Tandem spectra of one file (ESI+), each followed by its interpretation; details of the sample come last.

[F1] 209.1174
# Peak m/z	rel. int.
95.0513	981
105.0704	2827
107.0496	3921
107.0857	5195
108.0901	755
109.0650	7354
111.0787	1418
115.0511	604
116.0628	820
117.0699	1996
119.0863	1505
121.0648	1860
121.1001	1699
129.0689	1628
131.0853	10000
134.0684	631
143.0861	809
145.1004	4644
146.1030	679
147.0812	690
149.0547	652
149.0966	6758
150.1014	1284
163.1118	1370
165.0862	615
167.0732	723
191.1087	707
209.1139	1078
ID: Fragment formulas: 149.0966 C10H13O+, 145.1004 C11H13+, 131.0853 C10H11+, 109.0650 C7H9O+, 107.0857 C8H11+, 107.0496 C7H7O+. Composition C12H17O3+; not identified further. Confidence 1.00. RT 166 s.

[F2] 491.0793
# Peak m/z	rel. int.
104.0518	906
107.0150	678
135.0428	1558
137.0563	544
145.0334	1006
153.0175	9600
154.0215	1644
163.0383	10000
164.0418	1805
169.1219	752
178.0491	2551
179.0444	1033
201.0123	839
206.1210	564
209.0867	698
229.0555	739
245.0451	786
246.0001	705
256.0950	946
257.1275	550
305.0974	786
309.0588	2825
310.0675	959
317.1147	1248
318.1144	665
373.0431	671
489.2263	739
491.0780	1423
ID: Composition C20H20NaO13+; not identified further. Another ion of the same compound would help confirm this. Confidence 0.93. RT 171 s.

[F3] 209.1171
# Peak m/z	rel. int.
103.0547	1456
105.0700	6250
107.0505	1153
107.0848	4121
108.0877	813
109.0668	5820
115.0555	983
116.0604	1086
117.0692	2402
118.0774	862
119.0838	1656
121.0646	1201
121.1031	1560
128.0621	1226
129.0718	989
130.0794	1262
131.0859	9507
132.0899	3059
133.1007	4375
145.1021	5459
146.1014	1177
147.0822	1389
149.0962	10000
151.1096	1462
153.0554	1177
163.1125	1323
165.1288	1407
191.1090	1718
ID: Fragments: 149.0962 C10H13O+, 145.1021 C11H13+, 131.0859 C10H11+, 105.0700 C8H9+. Composition C12H17O3+; not identified further. Confidence 1.00. RT 164 s.

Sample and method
Source: Acer (maple)
Instrument: maXis
Extract: dichloromethane-methanol (2:1)
Material: maple leaves
Method: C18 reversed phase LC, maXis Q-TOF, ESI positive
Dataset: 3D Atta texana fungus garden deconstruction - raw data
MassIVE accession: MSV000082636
